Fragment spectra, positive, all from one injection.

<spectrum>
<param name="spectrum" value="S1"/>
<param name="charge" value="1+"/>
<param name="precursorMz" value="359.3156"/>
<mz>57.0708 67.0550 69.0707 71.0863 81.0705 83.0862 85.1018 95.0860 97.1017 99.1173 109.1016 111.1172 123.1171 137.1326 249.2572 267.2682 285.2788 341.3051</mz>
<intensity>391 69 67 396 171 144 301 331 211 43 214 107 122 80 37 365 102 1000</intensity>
<assignment>"C4H9+" "C5H7+" "C5H9+" "C5H11+" "C6H9+" "C6H11+" "C6H13+" "C7H11+" "C7H13+" "C7H15+" "C8H13+" "C8H15+" "C9H15+" "C10H17+" "" "" "" ""</assignment>
</spectrum>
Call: [M+H]+ of MG 18:0, C21H42O4; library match, given at the level the spectrum supports. Class: monoacylglycerol. RT 735 s.

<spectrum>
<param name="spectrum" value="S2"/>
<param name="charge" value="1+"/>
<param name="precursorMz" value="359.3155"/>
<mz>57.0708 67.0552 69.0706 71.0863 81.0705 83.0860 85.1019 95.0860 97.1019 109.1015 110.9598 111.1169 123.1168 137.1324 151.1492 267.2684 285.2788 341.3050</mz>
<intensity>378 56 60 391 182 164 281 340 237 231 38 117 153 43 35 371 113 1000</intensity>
<assignment>"C4H9+" "C5H7+" "C5H9+" "C5H11+" "C6H9+" "C6H11+" "C6H13+" "C7H11+" "C7H13+" "C8H13+" "" "C8H15+" "C9H15+" "C10H17+" "C11H19+" "C18H35O+ loss of C3H8O3" "" ""</assignment>
</spectrum>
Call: Lipid MG 18:0 (C21H42O4, [M+H]+), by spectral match. Class: monoacylglycerol. RT 630 s.

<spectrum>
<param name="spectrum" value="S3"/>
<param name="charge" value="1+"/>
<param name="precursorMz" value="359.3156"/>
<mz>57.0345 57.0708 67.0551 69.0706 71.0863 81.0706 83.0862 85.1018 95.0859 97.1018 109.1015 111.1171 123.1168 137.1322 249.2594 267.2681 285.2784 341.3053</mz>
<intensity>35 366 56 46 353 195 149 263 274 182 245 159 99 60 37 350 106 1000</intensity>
<assignment>"C3H5O+" "C4H9+" "C5H7+" "C5H9+" "C5H11+" "C6H9+" "C6H11+" "C6H13+" "C7H11+" "C7H13+" "C8H13+" "C8H15+" "C9H15+" "C10H17+" "C18H33+" "" "" "C21H41O3+ loss of H2O"</assignment>
</spectrum>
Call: Lipid MG 18:0 (C21H42O4, [M+H]+), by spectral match. (monoacylglycerol). RT 618 s.

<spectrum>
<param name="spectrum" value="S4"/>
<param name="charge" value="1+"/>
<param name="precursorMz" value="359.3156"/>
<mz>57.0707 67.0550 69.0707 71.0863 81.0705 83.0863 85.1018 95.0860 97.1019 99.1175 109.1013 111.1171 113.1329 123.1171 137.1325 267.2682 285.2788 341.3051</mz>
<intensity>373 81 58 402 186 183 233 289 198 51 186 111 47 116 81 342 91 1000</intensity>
<assignment>"C4H9+" "C5H7+" "C5H9+" "C5H11+" "C6H9+" "C6H11+" "C6H13+" "C7H11+" "C7H13+" "C7H15+" "C8H13+" "C8H15+" "" "C9H15+" "C10H17+" "" "" ""</assignment>
</spectrum>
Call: [M+H]+ of MG 18:0, C21H42O4; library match, given at the level the spectrum supports. Class: monoacylglycerol. RT 638 s.

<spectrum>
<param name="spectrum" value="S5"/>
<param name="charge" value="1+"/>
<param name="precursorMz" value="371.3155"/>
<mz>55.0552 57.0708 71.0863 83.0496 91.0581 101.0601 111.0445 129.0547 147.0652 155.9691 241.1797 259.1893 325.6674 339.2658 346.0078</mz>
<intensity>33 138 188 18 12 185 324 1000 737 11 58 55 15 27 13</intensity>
<assignment>"C4H7+" "C4H9+ (*CCCC)" "C5H11+" "" "" "C5H9O2+" "C6H7O2+" "C6H9O3+" "C6H11O4+" "" "" "" "" "" ""</assignment>
</spectrum>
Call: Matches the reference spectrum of Di(2-ethylhexyl) adipate. Formula C22H42O4, ion [M+H]+, structure CCCCC(CC)COC(=O)CCCCC(=O)OCC(CC)CCCC. Belongs to Fatty Acyls. RT 698 s.

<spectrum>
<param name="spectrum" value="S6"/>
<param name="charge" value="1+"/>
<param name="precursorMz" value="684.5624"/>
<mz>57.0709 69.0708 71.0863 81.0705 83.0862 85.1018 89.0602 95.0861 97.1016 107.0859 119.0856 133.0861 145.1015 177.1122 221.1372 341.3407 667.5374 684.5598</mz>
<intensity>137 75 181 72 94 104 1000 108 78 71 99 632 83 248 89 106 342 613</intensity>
<assignment>"C4H9+" "C5H9+" "C5H11+" "" "C6H11+" "C6H13+" "" "" "C7H13+" "" "" "" "" "" "" "" "C36H75O10+ loss of NH3" "C36H78NO10+ (precursor)"</assignment>
</spectrum>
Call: Level 3: related to the [M+NH4]+ ion of Polidocanol, CCCCCCCCCCCCOCCOCCOCCOCCOCCOCCOCCOCCOCCO, with +C6H12 (+84.0939 Da). Likely C36H74O10, observed as [M+NH4]+. The link is tentative. RT 819 s.

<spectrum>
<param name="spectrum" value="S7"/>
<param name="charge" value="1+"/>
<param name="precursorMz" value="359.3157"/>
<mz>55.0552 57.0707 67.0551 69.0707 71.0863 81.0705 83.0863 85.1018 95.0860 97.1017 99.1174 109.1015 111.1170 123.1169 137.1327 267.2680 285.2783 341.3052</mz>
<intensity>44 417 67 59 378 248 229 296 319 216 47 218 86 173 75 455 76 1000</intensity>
<assignment>"C4H7+" "C4H9+" "C5H7+" "C5H9+" "C5H11+" "C6H9+" "C6H11+" "C6H13+" "C7H11+" "C7H13+" "C7H15+" "C8H13+" "C8H15+" "C9H15+" "C10H17+" "" "" "C21H41O3+ loss of H2O"</assignment>
</spectrum>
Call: C21H42O4, seen as [M+H]+: MG 18:0. (monoacylglycerol). RT 682 s.

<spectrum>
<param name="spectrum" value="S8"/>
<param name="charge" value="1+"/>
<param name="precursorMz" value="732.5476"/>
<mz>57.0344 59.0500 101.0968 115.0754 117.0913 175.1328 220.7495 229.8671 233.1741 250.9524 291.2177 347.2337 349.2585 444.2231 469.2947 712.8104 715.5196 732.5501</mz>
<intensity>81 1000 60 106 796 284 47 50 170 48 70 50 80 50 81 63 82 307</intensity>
<assignment>"C3H5O+" "C3H7O+" "C6H13O+" "C6H11O2+" "C6H13O2+" "C9H19O3+" "" "" "" "" "C15H31O5+" "" "" "" "" "" "" "C36H78NO13+ (precursor)"</assignment>
</spectrum>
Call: [M+NH4]+ of C36H74O13: PPG (12), CC(O)COC(C)COC(C)COC(C)COC(C)COC(C)COC(C)COC(C)COC(C)COC(C)COC(C)COC(C)CO, or an isomer much like it. Class: Organooxygen compounds. RT 609 s.
Possible structures for C36H74O13 [M+NH4]+ (probability): PPG (12), CC(O)COC(C)COC(C)COC(C)COC(C)COC(C)COC(C)COC(C)COC(C)COC(C)COC(C)COC(C)CO: 46% | other: 54%

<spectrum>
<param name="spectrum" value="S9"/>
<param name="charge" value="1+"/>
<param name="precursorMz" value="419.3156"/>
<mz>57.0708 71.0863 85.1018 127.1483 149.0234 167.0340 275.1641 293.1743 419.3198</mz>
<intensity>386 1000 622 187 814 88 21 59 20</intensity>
<assignment>"C4H9+" "C5H11+" "C6H13+" "C9H19+" "C8H5O3+" "C8H7O4+" "" "" "C26H43O4+ (precursor)"</assignment>
</spectrum>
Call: C26H42O4, seen as [M+H]+. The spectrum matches Bis(3,5,5-trimethylhexyl) phthalate, CC(CCOC(=O)c1ccccc1C(=O)OCCC(C)CC(C)(C)C)CC(C)(C)C (MSI level 2). The spectrum does not separate it from Diisononyl phthalate (CC(C)CCCCCCOC(=O)c1ccccc1C(=O)OCCCCCCC(C)C). RT 793 s.

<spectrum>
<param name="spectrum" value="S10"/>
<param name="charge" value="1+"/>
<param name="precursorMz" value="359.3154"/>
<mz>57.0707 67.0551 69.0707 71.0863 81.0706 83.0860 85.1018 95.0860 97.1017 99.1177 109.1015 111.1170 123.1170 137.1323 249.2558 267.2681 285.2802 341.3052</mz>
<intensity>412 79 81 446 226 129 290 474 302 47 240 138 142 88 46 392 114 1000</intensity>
<assignment>"C4H9+" "C5H7+" "C5H9+" "C5H11+" "C6H9+" "C6H11+" "C6H13+" "C7H11+" "C7H13+" "C7H15+" "C8H13+" "C8H15+" "C9H15+" "C10H17+" "" "" "C18H37O2+ loss of C3H6O2" ""</assignment>
</spectrum>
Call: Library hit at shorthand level: MG 18:0 | C21H42O4 | [M+H]+. Belongs to monoacylglycerol. RT 602 s.

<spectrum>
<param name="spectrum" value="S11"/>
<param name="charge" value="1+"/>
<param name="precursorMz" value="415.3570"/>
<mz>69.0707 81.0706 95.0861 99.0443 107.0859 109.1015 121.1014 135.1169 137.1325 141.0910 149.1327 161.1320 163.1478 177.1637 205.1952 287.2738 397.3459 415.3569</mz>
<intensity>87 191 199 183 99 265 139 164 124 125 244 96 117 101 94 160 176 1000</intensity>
<assignment>"C5H9+" "C6H9+" "C7H11+" "C5H7O2+" "C8H11+" "C8H13+" "C9H13+" "C10H15+" "C10H17+" "C8H13O2+" "C11H17+" "" "C12H19+" "C13H21+" "C15H25+" "C21H35+" "" "C28H47O2+ (precursor)"</assignment>
</spectrum>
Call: Composition C28H47O2+; not identified further. RT 771 s.

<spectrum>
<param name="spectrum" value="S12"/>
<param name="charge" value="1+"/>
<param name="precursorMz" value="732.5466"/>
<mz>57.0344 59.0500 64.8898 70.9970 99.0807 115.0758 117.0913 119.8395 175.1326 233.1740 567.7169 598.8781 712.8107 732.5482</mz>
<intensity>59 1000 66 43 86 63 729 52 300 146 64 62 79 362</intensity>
<assignment>"C3H5O+" "C3H7O+" "" "" "C6H11O+" "C6H11O2+" "C6H13O2+" "" "" "" "" "" "" "C36H78NO13+ (precursor)"</assignment>
</spectrum>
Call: [M+NH4]+ of C36H74O13: PPG (12), CC(O)COC(C)COC(C)COC(C)COC(C)COC(C)COC(C)COC(C)COC(C)COC(C)COC(C)COC(C)CO, or an isomer much like it. Class: Organooxygen compounds. RT 632 s.
Possible structures for C36H74O13 [M+NH4]+ (probability): PPG (12), CC(O)COC(C)COC(C)COC(C)COC(C)COC(C)COC(C)COC(C)COC(C)COC(C)COC(C)COC(C)CO: 47% | other: 53%

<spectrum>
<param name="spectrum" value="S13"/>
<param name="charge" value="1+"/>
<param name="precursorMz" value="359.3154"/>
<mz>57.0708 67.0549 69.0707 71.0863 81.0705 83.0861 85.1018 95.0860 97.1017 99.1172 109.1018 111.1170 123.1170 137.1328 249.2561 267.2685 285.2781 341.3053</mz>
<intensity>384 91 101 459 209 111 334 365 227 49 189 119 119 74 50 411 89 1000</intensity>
<assignment>"C4H9+" "C5H7+" "C5H9+" "C5H11+" "C6H9+" "C6H11+" "C6H13+" "C7H11+" "C7H13+" "C7H15+" "C8H13+" "C8H15+" "C9H15+" "C10H17+" "" "C18H35O+ loss of C3H8O3" "" "C21H41O3+ loss of H2O"</assignment>
</spectrum>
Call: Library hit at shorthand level: MG 18:0 | C21H42O4 | [M+H]+. (monoacylglycerol). RT 610 s.

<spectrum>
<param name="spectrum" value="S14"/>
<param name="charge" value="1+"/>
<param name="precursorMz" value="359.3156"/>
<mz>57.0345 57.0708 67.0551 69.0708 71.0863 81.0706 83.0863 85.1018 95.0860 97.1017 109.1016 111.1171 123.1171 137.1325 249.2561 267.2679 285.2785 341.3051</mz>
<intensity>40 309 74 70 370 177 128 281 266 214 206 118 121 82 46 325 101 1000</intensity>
<assignment>"C3H5O+" "C4H9+" "C5H7+" "C5H9+" "C5H11+" "C6H9+" "C6H11+" "C6H13+" "C7H11+" "C7H13+" "C8H13+" "C8H15+" "C9H15+" "C10H17+" "" "" "" ""</assignment>
</spectrum>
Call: MG 18:0, C21H42O4, [M+H]+ (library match). Branching and the place of the chain on the backbone are not determined. Class: monoacylglycerol. RT 697 s.

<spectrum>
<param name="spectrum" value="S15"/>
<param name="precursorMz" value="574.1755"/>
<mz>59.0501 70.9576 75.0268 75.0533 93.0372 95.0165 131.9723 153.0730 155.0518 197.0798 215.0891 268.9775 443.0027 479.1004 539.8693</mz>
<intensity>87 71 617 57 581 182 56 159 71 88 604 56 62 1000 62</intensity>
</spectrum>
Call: Unassigned. RT 814 s.

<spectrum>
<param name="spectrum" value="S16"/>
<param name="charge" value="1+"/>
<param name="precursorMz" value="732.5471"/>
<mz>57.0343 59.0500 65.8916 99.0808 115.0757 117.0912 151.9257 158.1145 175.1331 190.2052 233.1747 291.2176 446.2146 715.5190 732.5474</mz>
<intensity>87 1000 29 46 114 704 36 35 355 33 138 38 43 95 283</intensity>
<assignment>"C3H5O+" "C3H7O+" "" "C6H11O+" "C6H11O2+" "C6H13O2+" "" "" "C9H19O3+" "" "" "" "" "" "C36H78NO13+ (precursor)"</assignment>
</spectrum>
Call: [M+NH4]+ of C36H74O13: PPG (12), CC(O)COC(C)COC(C)COC(C)COC(C)COC(C)COC(C)COC(C)COC(C)COC(C)COC(C)COC(C)CO, or an isomer much like it. Class: Organooxygen compounds. RT 616 s.
Possible structures for C36H74O13 [M+NH4]+ (probability): PPG (12), CC(O)COC(C)COC(C)COC(C)COC(C)COC(C)COC(C)COC(C)COC(C)COC(C)COC(C)COC(C)CO: 47% | other: 53%

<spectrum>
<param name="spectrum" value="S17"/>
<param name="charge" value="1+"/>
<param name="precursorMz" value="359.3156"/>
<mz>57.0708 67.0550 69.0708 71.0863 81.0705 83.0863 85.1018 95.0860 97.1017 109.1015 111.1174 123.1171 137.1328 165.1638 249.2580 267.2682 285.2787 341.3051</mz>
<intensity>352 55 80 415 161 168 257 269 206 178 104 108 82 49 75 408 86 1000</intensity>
<assignment>"C4H9+" "C5H7+" "C5H9+" "C5H11+" "C6H9+" "C6H11+" "C6H13+" "C7H11+" "C7H13+" "C8H13+" "C8H15+" "C9H15+" "C10H17+" "C12H21+" "C18H33+" "" "" ""</assignment>
</spectrum>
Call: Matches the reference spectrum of MG 18:0: C21H42O4, ion [M+H]+. (monoacylglycerol). RT 649 s.

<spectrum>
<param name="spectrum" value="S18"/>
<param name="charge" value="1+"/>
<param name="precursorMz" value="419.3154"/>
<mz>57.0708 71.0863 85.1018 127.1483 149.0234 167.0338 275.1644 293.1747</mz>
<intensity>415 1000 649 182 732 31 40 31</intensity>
<assignment>"C4H9+" "C5H11+" "C6H13+" "C9H19+" "C8H5O3+" "C8H7O4+" "C17H23O3+" ""</assignment>
</spectrum>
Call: Bis(3,5,5-trimethylhexyl) phthalate, C26H42O4, [M+H]+, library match (level 2). SMILES CC(CCOC(=O)c1ccccc1C(=O)OCCC(C)CC(C)(C)C)CC(C)(C)C Could also be Diisononyl phthalate (CC(C)CCCCCCOC(=O)c1ccccc1C(=O)OCCCCCCC(C)C). RT 807 s.

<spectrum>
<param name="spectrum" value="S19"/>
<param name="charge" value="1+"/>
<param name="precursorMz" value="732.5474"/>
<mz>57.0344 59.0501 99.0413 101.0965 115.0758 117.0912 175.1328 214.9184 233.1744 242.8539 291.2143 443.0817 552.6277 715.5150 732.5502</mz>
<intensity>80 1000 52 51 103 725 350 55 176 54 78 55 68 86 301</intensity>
<assignment>"C3H5O+" "C3H7O+" "" "C6H13O+" "C6H11O2+" "C6H13O2+" "C9H19O3+" "" "" "" "" "" "" "" "C36H78NO13+ (precursor)"</assignment>
</spectrum>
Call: [M+NH4]+ of C36H74O13: PPG (12), CC(O)COC(C)COC(C)COC(C)COC(C)COC(C)COC(C)COC(C)COC(C)COC(C)COC(C)COC(C)CO, or an isomer much like it. Class: Organooxygen compounds. RT 601 s.
Possible structures for C36H74O13 [M+NH4]+ (probability): PPG (12), CC(O)COC(C)COC(C)COC(C)COC(C)COC(C)COC(C)COC(C)COC(C)COC(C)COC(C)COC(C)CO: 47% | other: 53%

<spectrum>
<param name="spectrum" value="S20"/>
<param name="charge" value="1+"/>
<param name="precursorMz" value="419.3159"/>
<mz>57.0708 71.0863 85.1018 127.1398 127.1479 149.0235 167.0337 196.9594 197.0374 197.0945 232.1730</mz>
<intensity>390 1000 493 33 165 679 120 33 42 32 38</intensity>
<assignment>"C4H9+" "C5H11+" "C6H13+" "" "C9H19+" "C8H5O3+" "C8H7O4+" "" "" "" ""</assignment>
</spectrum>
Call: [M+H]+, C26H42O4, C(CC(C)CC(C)(C)C)OC(=O)c1ccccc1C(=O)OCCC(C)CC(C)(C)C, Bis(3,5,5-trimethylhexyl) phthalate [level 2] No standard was run, so an isomer is possible. RT 770 s.

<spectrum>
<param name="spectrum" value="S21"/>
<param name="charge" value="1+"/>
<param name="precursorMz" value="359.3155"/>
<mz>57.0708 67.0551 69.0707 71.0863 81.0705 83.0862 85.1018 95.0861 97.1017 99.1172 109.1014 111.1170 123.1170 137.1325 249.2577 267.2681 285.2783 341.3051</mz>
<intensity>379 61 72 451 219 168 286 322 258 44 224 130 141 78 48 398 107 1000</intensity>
<assignment>"C4H9+" "C5H7+" "C5H9+" "C5H11+" "C6H9+" "C6H11+" "C6H13+" "C7H11+" "C7H13+" "C7H15+" "C8H13+" "C8H15+" "C9H15+" "C10H17+" "" "" "" ""</assignment>
</spectrum>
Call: Lipid MG 18:0 (C21H42O4, [M+H]+), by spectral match. (monoacylglycerol). RT 772 s.

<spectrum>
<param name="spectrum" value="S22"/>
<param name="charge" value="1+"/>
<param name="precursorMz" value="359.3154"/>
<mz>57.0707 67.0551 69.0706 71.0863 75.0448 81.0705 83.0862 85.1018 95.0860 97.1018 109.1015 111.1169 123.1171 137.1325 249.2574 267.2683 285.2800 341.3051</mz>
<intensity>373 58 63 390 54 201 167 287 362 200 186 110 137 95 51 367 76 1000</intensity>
<assignment>"C4H9+" "C5H7+" "C5H9+" "C5H11+" "C3H7O2+" "C6H9+" "C6H11+" "C6H13+" "C7H11+" "C7H13+" "C8H13+" "C8H15+" "C9H15+" "C10H17+" "" "" "C18H37O2+ loss of C3H6O2" ""</assignment>
</spectrum>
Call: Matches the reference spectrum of MG 18:0: C21H42O4, ion [M+H]+. Compound class: monoacylglycerol. RT 753 s.

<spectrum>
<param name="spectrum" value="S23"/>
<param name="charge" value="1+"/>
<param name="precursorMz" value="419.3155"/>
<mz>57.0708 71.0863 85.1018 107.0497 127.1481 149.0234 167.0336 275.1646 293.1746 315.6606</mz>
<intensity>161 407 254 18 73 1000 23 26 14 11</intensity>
<assignment>"C4H9+" "C5H11+" "C6H13+" "" "C9H19+" "C8H5O3+" "" "" "" ""</assignment>
</spectrum>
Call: Formula C26H42O4 ([M+H]+), rings plus double bonds: 6. No structure assigned. RT 837 s.

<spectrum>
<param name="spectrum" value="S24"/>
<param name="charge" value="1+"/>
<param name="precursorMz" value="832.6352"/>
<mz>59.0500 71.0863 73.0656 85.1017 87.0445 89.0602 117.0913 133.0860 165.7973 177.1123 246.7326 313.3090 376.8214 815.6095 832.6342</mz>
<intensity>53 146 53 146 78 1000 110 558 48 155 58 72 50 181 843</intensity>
<assignment>"C3H7O+" "C5H11+" "C4H9O+" "C6H13+" "C4H7O2+" "C4H9O2+" "C6H13O2+" "C6H13O3+" "" "C8H17O4+" "" "" "" "" "C42H90NO14+ (precursor)"</assignment>
</spectrum>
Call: Likely formula C42H86O14 ([M+NH4]+, ion C42H90NO14+). Class: Organooxygen compounds. RT 692 s.
Possible structures for C42H86O14 [M+NH4]+ (probability): CCCCCCCCCCCCCCCCOCCOCCOCCOCCOCCOCCOCCOCCOCCOCCOCCOCCOCCO: 30% | other: 70%

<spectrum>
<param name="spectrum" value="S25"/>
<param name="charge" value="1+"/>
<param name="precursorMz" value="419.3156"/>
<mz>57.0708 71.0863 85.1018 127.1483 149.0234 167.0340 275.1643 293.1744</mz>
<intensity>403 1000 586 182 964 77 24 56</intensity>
<assignment>"C4H9+" "C5H11+" "C6H13+" "C9H19+" "C8H5O3+" "C8H7O4+" "" ""</assignment>
</spectrum>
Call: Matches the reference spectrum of Bis(3,5,5-trimethylhexyl) phthalate. Formula C26H42O4, ion [M+H]+, structure CC(CCOC(=O)c1ccccc1C(=O)OCCC(C)CC(C)(C)C)CC(C)(C)C. The spectrum does not separate it from Diisononyl phthalate (CC(C)CCCCCCOC(=O)c1ccccc1C(=O)OCCCCCCC(C)C). RT 799 s.

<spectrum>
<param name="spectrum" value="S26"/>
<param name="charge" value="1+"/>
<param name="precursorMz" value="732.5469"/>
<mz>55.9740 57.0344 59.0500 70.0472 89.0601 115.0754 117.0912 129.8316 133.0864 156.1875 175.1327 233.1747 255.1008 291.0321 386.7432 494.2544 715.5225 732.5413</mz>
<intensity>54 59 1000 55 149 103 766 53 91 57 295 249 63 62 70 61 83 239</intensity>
<assignment>"" "C3H5O+" "C3H7O+" "" "C4H9O2+" "C6H11O2+" "C6H13O2+" "" "C6H13O3+" "" "C9H19O3+" "" "" "" "" "" "C36H75O13+ loss of NH3" "C36H78NO13+ (precursor)"</assignment>
</spectrum>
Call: [M+NH4]+ of C36H74O13: PPG (12), CC(O)COC(C)COC(C)COC(C)COC(C)COC(C)COC(C)COC(C)COC(C)COC(C)COC(C)COC(C)CO, or an isomer much like it. Class: Organooxygen compounds. RT 640 s.
Possible structures for C36H74O13 [M+NH4]+ (probability): PPG (12), CC(O)COC(C)COC(C)COC(C)COC(C)COC(C)COC(C)COC(C)COC(C)COC(C)COC(C)COC(C)CO: 46% | other: 54%

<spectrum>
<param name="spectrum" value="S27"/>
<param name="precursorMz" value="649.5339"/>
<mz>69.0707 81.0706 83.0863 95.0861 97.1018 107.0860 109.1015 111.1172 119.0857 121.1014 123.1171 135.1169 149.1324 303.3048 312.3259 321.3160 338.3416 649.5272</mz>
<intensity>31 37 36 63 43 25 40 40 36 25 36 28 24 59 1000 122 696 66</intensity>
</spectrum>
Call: Unassigned. RT 822 s.

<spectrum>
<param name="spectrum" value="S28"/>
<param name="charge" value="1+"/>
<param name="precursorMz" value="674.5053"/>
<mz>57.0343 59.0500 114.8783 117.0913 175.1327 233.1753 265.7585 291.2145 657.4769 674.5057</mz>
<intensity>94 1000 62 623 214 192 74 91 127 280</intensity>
<assignment>"C3H5O+" "C3H7O+" "" "C6H13O2+" "C9H19O3+" "C12H25O4+" "" "" "" "C33H72NO12+ (precursor)"</assignment>
</spectrum>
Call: [M+NH4]+ of C33H68O12: PPG (11), CC(O)COC(C)COC(C)COC(C)COC(C)COC(C)COC(C)COC(C)COC(C)COC(C)COC(C)CO, or an isomer much like it. Class: Organooxygen compounds. RT 614 s.
Possible structures for C33H68O12 [M+NH4]+ (probability): PPG (11), CC(O)COC(C)COC(C)COC(C)COC(C)COC(C)COC(C)COC(C)COC(C)COC(C)COC(C)CO: 46% | other: 54%

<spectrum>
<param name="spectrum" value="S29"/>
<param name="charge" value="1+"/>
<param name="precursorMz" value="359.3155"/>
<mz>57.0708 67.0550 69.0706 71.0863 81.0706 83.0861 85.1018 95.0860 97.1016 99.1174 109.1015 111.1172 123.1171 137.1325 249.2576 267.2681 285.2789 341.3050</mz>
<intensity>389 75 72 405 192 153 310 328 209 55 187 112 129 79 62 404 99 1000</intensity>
<assignment>"C4H9+" "C5H7+" "C5H9+" "C5H11+" "C6H9+" "C6H11+" "C6H13+" "C7H11+" "C7H13+" "C7H15+" "C8H13+" "C8H15+" "C9H15+" "C10H17+" "" "" "" ""</assignment>
</spectrum>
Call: [M+H]+ of MG 18:0, C21H42O4; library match, given at the level the spectrum supports. Class: monoacylglycerol. RT 722 s.

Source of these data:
Organism: Natronolimnobius baerhuensis
Mass spectrometer: Q Exactive
Strain: JCM 12253
Material: archaeal cells, intact polar lipids
Title: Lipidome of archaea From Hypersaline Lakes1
